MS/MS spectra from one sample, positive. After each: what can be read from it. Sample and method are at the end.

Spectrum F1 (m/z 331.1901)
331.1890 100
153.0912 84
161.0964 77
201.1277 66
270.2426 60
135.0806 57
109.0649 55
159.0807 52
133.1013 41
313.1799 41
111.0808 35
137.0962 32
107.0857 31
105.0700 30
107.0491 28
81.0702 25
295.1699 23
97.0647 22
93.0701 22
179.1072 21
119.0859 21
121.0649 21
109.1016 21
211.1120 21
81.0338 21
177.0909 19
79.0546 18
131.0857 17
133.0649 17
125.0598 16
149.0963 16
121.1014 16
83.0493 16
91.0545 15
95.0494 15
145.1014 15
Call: Composition C20H27O4+; not identified further. Confidence 0.99. RT = 8.3 min.
Fragment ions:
  331.1890 C20H27O4+ (precursor)
  313.1799 C20H25O3+ (loss of H2O)
  295.1699 C20H23O2+ (loss of 2 H2O)
  211.1120 C15H15O+
  201.1277 C14H17O+
  179.1072 C11H15O2+
  177.0909 C11H13O2+
  161.0964 C11H13O+
  159.0807 C11H11O+
  153.0912 C9H13O2+
  149.0963 C10H13O+
  145.1014 C11H13+
  137.0962 C9H13O+
  135.0806 C9H11O+
  133.1013 C10H13+
  133.0649 C9H9O+
  131.0857 C10H11+
  125.0598 C7H9O2+
  121.1014 C9H13+
  121.0649 C8H9O+
  119.0859 C9H11+
  111.0808 C7H11O+
  109.1016 C8H13+
  109.0649 C7H9O+
  107.0857 C8H11+
  107.0491 C7H7O+
  105.0700 C8H9+
  97.0647 C6H9O+
  95.0494 C6H7O+
  93.0701 C7H9+
  91.0545 C7H7+
  83.0493 C5H7O+
  81.0702 C6H9+
  81.0338 C5H5O+
  79.0546 C6H7+

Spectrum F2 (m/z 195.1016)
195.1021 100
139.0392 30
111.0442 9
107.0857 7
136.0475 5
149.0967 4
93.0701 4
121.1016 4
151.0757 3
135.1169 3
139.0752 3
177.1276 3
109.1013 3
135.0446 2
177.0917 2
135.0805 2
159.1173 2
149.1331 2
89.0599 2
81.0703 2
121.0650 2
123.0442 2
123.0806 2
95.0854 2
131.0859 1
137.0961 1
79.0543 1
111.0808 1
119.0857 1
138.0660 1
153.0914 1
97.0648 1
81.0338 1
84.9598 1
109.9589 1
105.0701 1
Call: Composition C11H15O3+; not identified further. Confidence 1.00. RT = 8.3 min.
Fragment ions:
  195.1021 C11H15O3+ (precursor)
  177.0917 C11H13O2+ (loss of H2O)
  151.0757 C9H11O2+ (loss of C2H4O)
  149.0967 C10H13O+ (loss of CH2O2)
  139.0752 C8H11O2+ (loss of C3H4O)
  139.0392 C7H7O3+ (loss of C4H8)
  135.0805 C9H11O+ (loss of C2H4O2)
  135.0446 C8H7O2+ (loss of C3H8O)
  123.0806 C8H11O+ (loss of C3H4O2)
  123.0442 C7H7O2+ (loss of C4H8O)
  121.1016 C9H13+ (loss of C2H2O3)
  121.0650 C8H9O+ (loss of C3H6O2)
  111.0442 C6H7O2+ (loss of C5H8O)
  109.1013 C8H13+ (loss of C3H2O3)
  107.0857 C8H11+ (loss of C3H4O3)
  95.0854 C7H11+
  93.0701 C7H9+
  81.0703 C6H9+

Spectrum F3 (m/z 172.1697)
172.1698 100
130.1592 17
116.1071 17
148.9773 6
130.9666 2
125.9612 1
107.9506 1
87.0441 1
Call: C10H22NO+; most likely C10H21NO as [M+H]+. No structure assigned. Likely class: Carboxylic acids and derivatives. Confidence 0.96. RT = 8.3 min.
Structure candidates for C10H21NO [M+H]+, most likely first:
  0.17 N,N-Dibutylacetamide, CCCCN(CCCC)C(C)=O
  0.83 none of these
Fragment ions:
  172.1698 C10H22NO+ (precursor)
  130.1592 C8H20N+ (loss of C2H2O)
  116.1071 C6H14NO+ (loss of C4H8)

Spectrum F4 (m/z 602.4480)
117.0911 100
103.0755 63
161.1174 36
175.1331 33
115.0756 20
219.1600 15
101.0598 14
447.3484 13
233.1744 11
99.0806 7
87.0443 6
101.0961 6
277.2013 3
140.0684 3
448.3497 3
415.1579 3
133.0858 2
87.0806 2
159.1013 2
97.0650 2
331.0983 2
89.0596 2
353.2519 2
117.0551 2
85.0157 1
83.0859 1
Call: C29H64NO11+; most likely C29H60O11 as [M+NH4]+. No structure assigned. Confidence 0.98. RT = 8.4 min.
Fragment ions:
  233.1744 C12H25O4+
  219.1600 C11H23O4+
  175.1331 C9H19O3+
  161.1174 C8H17O3+
  117.0911 C6H13O2+
  115.0756 C6H11O2+
  103.0755 C5H11O2+
  101.0961 C6H13O+
  101.0598 C5H9O2+
  99.0806 C6H11O+
  87.0443 C4H7O2+

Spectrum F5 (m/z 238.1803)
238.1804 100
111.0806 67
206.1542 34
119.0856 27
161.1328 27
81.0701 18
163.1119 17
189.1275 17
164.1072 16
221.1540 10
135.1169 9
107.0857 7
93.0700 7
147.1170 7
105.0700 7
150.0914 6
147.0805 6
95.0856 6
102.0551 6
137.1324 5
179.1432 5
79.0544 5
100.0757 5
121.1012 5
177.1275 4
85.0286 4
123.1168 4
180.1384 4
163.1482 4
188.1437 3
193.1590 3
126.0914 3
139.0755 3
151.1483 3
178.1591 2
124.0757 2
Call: Composition C14H24NO2+; not identified further. Confidence 0.95. RT = 8.5 min.
Fragment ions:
  238.1804 C14H24NO2+ (precursor)
  221.1540 C14H21O2+ (loss of NH3)
  206.1542 C13H20NO+ (loss of CH4O)
  193.1590 C13H21O+ (loss of CH3NO)
  189.1275 C13H17O+ (loss of CH7NO)
  188.1437 C13H18N+ (loss of CH6O2)
  180.1384 C11H18NO+ (loss of C3H6O)
  179.1432 C12H19O+ (loss of C2H5NO)
  177.1275 C12H17O+ (loss of C2H7NO)
  164.1072 C10H14NO+ (loss of C4H10O)
  163.1482 C12H19+ (loss of C2H5NO2)
  163.1119 C11H15O+ (loss of C3H9NO)
  161.1328 C12H17+ (loss of C2H7NO2)
  151.1483 C11H19+ (loss of C3H5NO2)
  150.0914 C9H12NO+ (loss of C5H12O)
  147.1170 C11H15+ (loss of C3H9NO2)
  139.0755 C8H11O2+ (loss of C6H13N)
  137.1324 C10H17+
  135.1169 C10H15+
  126.0914 C7H12NO+
  123.1168 C9H15+
  121.1012 C9H13+
  119.0856 C9H11+
  111.0806 C7H11O+
  107.0857 C8H11+
  105.0700 C8H9+
  102.0551 C4H8NO2+
  100.0757 C5H10NO+
  95.0856 C7H11+
  93.0700 C7H9+
  85.0286 C4H5O2+
  81.0701 C6H9+
  79.0544 C6H7+

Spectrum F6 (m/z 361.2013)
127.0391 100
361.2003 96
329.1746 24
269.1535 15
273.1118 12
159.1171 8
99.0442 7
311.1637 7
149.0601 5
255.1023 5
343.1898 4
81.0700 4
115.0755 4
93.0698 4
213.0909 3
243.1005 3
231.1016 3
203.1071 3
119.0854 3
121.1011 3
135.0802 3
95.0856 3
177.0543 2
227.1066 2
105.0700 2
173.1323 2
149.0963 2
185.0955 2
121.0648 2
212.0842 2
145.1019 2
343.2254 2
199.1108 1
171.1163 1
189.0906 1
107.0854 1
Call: Composition C21H29O5+; not identified further. Confidence 1.00. RT = 8.5 min.
Fragment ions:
  361.2003 C21H29O5+ (precursor)
  329.1746 C20H25O4+ (loss of CH4O)
  311.1637 C20H23O3+ (loss of CH6O2)
  273.1118 C16H17O4+ (loss of C5H12O)
  269.1535 C18H21O2+ (loss of C3H8O3)
  159.1171 C12H15+
  149.0601 C9H9O2+
  127.0391 C6H7O3+
  99.0442 C5H7O2+

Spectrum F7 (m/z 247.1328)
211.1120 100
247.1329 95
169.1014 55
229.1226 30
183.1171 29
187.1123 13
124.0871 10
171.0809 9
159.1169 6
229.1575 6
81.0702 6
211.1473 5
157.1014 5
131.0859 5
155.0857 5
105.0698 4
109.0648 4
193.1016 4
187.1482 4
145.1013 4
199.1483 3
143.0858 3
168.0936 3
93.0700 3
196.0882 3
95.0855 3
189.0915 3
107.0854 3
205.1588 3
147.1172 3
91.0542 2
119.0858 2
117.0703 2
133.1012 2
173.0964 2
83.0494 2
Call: Composition C15H19O3+; not identified further. Confidence 1.00. RT = 8.6 min.
Fragment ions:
  247.1329 C15H19O3+ (precursor)
  229.1226 C15H17O2+ (loss of H2O)
  211.1120 C15H15O+ (loss of 2 H2O)
  193.1016 C15H13+ (loss of 3 H2O)
  187.1123 C13H15O+ (loss of C2H4O2)
  183.1171 C14H15+ (loss of CH2O2 + H2O)
  171.0809 C12H11O+ (loss of C3H8O2)
  169.1014 C13H13+ (loss of C2H6O3)
  159.1169 C12H15+ (loss of C3H4O3)
  157.1014 C12H13+ (loss of C3H6O3)
  155.0857 C12H11+ (loss of C3H8O3)
  131.0859 C10H11+
  109.0648 C7H9O+
  105.0698 C8H9+
  81.0702 C6H9+

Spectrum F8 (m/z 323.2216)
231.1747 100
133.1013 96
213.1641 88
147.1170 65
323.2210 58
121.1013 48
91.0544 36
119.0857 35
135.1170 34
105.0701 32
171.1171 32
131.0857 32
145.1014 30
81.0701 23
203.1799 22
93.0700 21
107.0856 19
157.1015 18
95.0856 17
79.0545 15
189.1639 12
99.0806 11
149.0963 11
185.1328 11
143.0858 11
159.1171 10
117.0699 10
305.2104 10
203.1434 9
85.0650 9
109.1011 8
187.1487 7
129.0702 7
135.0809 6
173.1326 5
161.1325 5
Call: Composition C19H31O4+; not identified further. Confidence 1.00. RT = 8.6 min.
Fragment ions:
  323.2210 C19H31O4+ (precursor)
  305.2104 C19H29O3+ (loss of H2O)
  231.1747 C16H23O+ (loss of C3H8O3)
  213.1641 C16H21+
  203.1799 C15H23+
  203.1434 C14H19O+
  189.1639 C14H21+
  187.1487 C14H19+
  173.1326 C13H17+
  171.1171 C13H15+
  161.1325 C12H17+
  159.1171 C12H15+
  157.1015 C12H13+
  149.0963 C10H13O+
  147.1170 C11H15+
  145.1014 C11H13+
  143.0858 C11H11+
  135.1170 C10H15+
  135.0809 C9H11O+
  133.1013 C10H13+
  131.0857 C10H11+
  129.0702 C10H9+
  121.1013 C9H13+
  119.0857 C9H11+
  117.0699 C9H9+
  109.1011 C8H13+
  107.0856 C8H11+
  105.0701 C8H9+
  99.0806 C6H11O+
  95.0856 C7H11+
  93.0700 C7H9+
  91.0544 C7H7+
  85.0650 C5H9O+
  81.0701 C6H9+
  79.0545 C6H7+

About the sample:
Source: Pseudo-nitzschia delicatissima
MS platform: Q-Exactive
Extract: filtered (DOM)
Material: culture dissolved organic matter
Study: Pseudonitzschia Metabolomes
